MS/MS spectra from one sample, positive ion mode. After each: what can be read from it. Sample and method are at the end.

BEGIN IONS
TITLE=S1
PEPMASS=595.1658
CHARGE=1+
457.1130 100 C23H21O10+
379.0811 82
325.0706 76 C18H13O6+
409.0915 70
427.1023 60 C22H19O9+
439.1026 49
421.0916 41
355.0810 40 C19H15O7+
337.0705 40 C19H13O6+
391.0808 37
481.1132 35 C25H21O10+
403.0805 32
541.1345 30 C27H25O12+
523.1231 30 C27H23O11+
349.0709 22
307.0599 22 C18H11O5+
559.1450 20 C27H27O13+
499.1239 20 C25H23O11+
475.1216 20
511.1241 19 C26H23O11+
295.0598 18 C17H11O5+
287.0551 14 C15H11O6+
463.1025 14 C25H19O9+
505.1119 14 C27H21O10+
361.0702 12
445.0930 10 C25H17O8+
577.1533 8
529.1323 7
493.1101 6
433.0916 6 C24H17O8+
487.1010 6
375.0866 5
313.0702 5 C17H13O6+
351.0858 4
367.0807 4 C20H15O7+
365.1029 4 C21H17O6+
END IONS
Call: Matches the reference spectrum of Vicenin 2. Formula C27H30O15, ion [M+H]+, structure O=c1cc(-c2ccc(O)cc2)oc2c(C3OC(CO)C(O)C(O)C3O)c(O)c(C3OC(CO)C(O)C(O)C3O)c(O)c12. Belongs to Phenylpropanoids and polyketides / Flavonoids. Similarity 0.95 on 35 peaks. Observed at 3.8 min.

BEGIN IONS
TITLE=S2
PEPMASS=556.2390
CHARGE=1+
137.0597 100 C8H9O2+
189.0910 79 C12H13O2+
341.1382 40
175.0754 38 C11H11O2+
187.0753 35 C12H11O2+
311.1277 34
323.1276 33
163.0753 21 C10H11O2+
217.0861 19 C13H13O3+
157.0647 18 C11H9O+
291.1015 17 C19H15O3+
153.0546 15 C8H9O3+
207.1017 8 C12H15O3+
271.0964 7 C16H15O4+
131.0492 7
205.0859 7 C12H13O3+
279.1009 7 C18H15O3+
270.0883 6
161.0599 5
263.1059 3
329.1380 3
179.0702 3
151.0755 3
283.0965 3
114.1026 3
359.1489 2
129.0699 2
177.0908 2
247.0750 2
END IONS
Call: [M+NH4]+ of C26H34O12; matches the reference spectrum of COc1cc(C(O)C2COC(c3ccc(OC4OC(CO)C(O)C(O)C4O)c(OC)c3)C2CO)ccc1O. No standard was run, so an isomer is possible. (Lignans, neolignans and related compounds > Lignan glycosides). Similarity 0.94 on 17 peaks. Observed at 3.8 min.

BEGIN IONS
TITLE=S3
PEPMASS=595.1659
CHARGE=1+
457.1130 100 C23H21O10+
379.0811 81
325.0705 73 C18H13O6+
409.0916 66
427.1026 60 C22H19O9+
439.1024 51
421.0915 44
337.0705 40 C19H13O6+
355.0811 39 C19H15O7+
481.1131 36 C25H21O10+
391.0810 31
403.0810 30
541.1346 28 C27H25O12+
523.1234 26 C27H23O11+
349.0704 22
559.1442 20 C27H27O13+
511.1237 20 C26H23O11+
307.0600 20 C18H11O5+
499.1226 18 C25H23O11+
475.1229 18
295.0600 16 C17H11O5+
463.1023 13 C25H19O9+
505.1136 13 C27H21O10+
361.0713 11
445.0948 10
577.1540 9
493.1129 7 C26H21O10+
487.1031 7
529.1334 6
365.1023 6 C21H17O6+
433.0930 5 C24H17O8+
375.0877 5
367.0804 4 C20H15O7+
313.0696 4
351.0854 4
393.0987 3
END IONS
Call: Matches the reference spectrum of Vicenin 2. Formula C27H30O15, ion [M+H]+, structure O=c1cc(-c2ccc(O)cc2)oc2c(C3OC(CO)C(O)C(O)C3O)c(O)c(C3OC(CO)C(O)C(O)C3O)c(O)c12. (Phenylpropanoids and polyketides / Flavonoids). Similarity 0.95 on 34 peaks. Observed at 3.8 min.

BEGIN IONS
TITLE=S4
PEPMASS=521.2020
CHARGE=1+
131.0492 100 C9H7O+
163.0753 45 C10H11O2+
161.0596 22 C10H9O2+
103.0545 6 C8H7+
137.0601 5 C8H9O2+
133.0650 4
187.0754 2
END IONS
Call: Composition C26H33O11+; not identified further. Confidence 1.00. Observed at 3.8 min.

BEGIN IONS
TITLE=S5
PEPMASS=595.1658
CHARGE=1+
457.1135 100 C23H21O10+
325.0702 73 C18H13O6+
379.0810 61
409.0928 59
427.1027 58 C22H19O9+
439.1006 55
481.1133 42 C25H21O10+
421.0915 39
355.0810 35 C19H15O7+
337.0696 34
391.0819 33
403.0815 32
511.1233 27 C26H23O11+
541.1328 27 C27H25O12+
523.1237 26 C27H23O11+
559.1422 25
475.1199 23
307.0596 21 C18H11O5+
499.1224 20 C25H23O11+
349.0708 18
287.0559 16 C15H11O6+
295.0594 15 C17H11O5+
463.1021 14 C25H19O9+
505.1093 14
445.0931 12 C25H17O8+
577.1551 11
529.1381 10
433.0914 10 C24H17O8+
351.0856 10
337.0337 8
311.7616 6
107.9244 5
320.9548 5
65.0636 5
END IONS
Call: [M+H]+ of Vicenin 2 (C27H30O15); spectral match. O=c1cc(-c2ccc(O)cc2)oc2c(C3OC(CO)C(O)C(O)C3O)c(O)c(C3OC(CO)C(O)C(O)C3O)c(O)c12. Compound class: Phenylpropanoids and polyketides > Flavonoids. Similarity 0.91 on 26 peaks. Observed at 3.8 min.

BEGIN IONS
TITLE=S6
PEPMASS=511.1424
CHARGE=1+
347.0947 100 C12H20NaO10+
511.1426 74 C21H28NaO13+ precursor
317.0844 30 C11H18NaO9+
203.0522 16 C6H12NaO6+
331.0787 16 C15H16NaO7+
349.0902 12 C15H18NaO8+
187.0369 6 C9H8NaO3+
133.0913 3
356.9219 3
113.1414 3
288.7721 2
504.4150 2
102.1125 2
96.9550 2
END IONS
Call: C21H28NaO13+; most likely C21H28O13 as [M+Na]+. No structure assigned. Confidence 0.93. Observed at 3.8 min.

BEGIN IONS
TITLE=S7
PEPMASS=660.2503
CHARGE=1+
163.0389 100 C9H7O3+
325.0918 46 C15H17O8+
85.0290 12 C4H5O2+
71.0499 7 C4H7O+
283.0798 7
129.0547 5 C6H9O3+
181.0497 5 C9H9O4+
309.0972 3
325.1289 3
165.0552 3
145.0493 2
END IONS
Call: C29H42NO16+; most likely C29H38O16 as [M+NH4]+. No structure assigned. Confidence 0.97. Observed at 3.8 min.

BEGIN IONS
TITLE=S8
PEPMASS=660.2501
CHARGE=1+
163.0390 100 C9H7O3+
325.0912 47 C15H17O8+
85.0289 12 C4H5O2+
129.0548 9 C6H9O3+
283.0829 7
71.0498 7 C4H7O+
181.0495 6 C9H9O4+
303.0507 3
546.4565 3
147.0647 3
242.2417 3
109.9893 2
160.9171 2
316.1444 2
75.9436 2
77.8721 2
END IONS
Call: C29H42NO16+; most likely C29H38O16 as [M+NH4]+. No structure assigned. Confidence 0.97. Observed at 3.8 min.

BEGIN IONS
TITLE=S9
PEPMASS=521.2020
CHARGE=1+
131.0492 100 C9H7O+
163.0752 44 C10H11O2+
161.0598 17 C10H9O2+
103.0548 5 C8H7+
133.0650 4
137.0603 3
130.0495 2
345.1902 2
234.8504 2
END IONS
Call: Composition C26H33O11+; not identified further. Confidence 1.00. Observed at 3.9 min.

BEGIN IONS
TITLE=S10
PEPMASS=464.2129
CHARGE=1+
145.0496 100 C6H9O4+
85.0290 81 C4H5O2+
127.0391 41 C6H7O3+
163.0601 32 C6H11O5+
97.0288 19 C5H5O2+
105.0702 7 C8H9+
285.1340 6 C14H21O6+
91.0395 6 C3H7O3+
109.0287 4
69.0341 4
61.0293 3
147.0809 3
99.0446 3
325.1129 2
73.0290 2
END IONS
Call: C20H34NO11+; most likely C20H30O11 as [M+NH4]+. No structure assigned. Likely class: Organooxygen compounds. Confidence 1.00. Observed at 3.9 min.
Ranked candidates for C20H30O11 [M+NH4]+: OCC1OC(OCC2OC(OCCc3ccccc3)C(O)C(O)C2O)C(O)C(O)C1O, p=0.13 | Phenethyl sophoroside, OCC1OC(OC2C(OCCc3ccccc3)OC(CO)C(O)C2O)C(O)C(O)C1O, p=0.07 | none of these, p=0.80

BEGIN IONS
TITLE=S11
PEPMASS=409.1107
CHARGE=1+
409.1109 100 C17H22NaO10+ precursor
365.1208 30 C16H22NaO8+
323.1099 4 C14H20NaO7+
347.1110 1
271.0423 1
END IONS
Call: C17H22NaO10+; most likely C17H22O10 as [M+Na]+. No structure assigned. Confidence 0.99. Observed at 3.9 min.
Ranked candidates for C17H22O10 [M+Na]+: O=C(O)CC(=O)OCC1OC(OCCc2ccc(O)cc2)C(O)C(O)C1O, p=0.44 | O=C(O)CC(=O)OCC1OC(Oc2ccc(CCO)cc2)C(O)C(O)C1O (in silico), p=0.05 | none of these, p=0.51

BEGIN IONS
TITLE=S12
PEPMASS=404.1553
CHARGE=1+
127.0391 100 C6H7O3+
85.0290 99 C4H5O2+
105.0186 97 C3H5O4+
145.0495 56 C6H9O4+
231.0498 39 C9H11O7+
121.0650 31 C8H9O+
109.0288 27 C6H5O2+
159.0289 26 C6H7O5+
97.0288 24 C5H5O2+
189.0394 21 C7H9O6+
87.0082 17 C3H3O3+
69.0342 11 C4H5O+
99.0445 10 C5H7O2+
249.0605 9
229.0854 8
147.0285 7 C5H7O5+
205.0855 7
163.0759 6 C10H11O2+
247.0967 6
81.0344 6 C5H5O+
103.0397 5 C4H7O3+
187.0756 4
73.0293 4 C3H5O2+
108.0451 4 C6H6NO+
248.0781 4
213.0403 4 C9H9O6+
230.0671 3
177.0404 3
71.0502 2
55.0188 2 C3H3O+
333.0976 2
171.0296 2 C7H7O5+
END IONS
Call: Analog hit: a known compound | Cc1cc(OC2OC(COC(=O)CC(=O)O)C(O)C(O)C2O)c(C(C)C)cc1O | [M+NH4]+ | delta -28.0313 | -C2H4. So [M+NH4]+ of C17H22O10. The link is tentative. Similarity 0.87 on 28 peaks. Observed at 3.9 min.

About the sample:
Source: Osmanthus fragrans
Mass spectrometer: Orbitrap Fusion
Run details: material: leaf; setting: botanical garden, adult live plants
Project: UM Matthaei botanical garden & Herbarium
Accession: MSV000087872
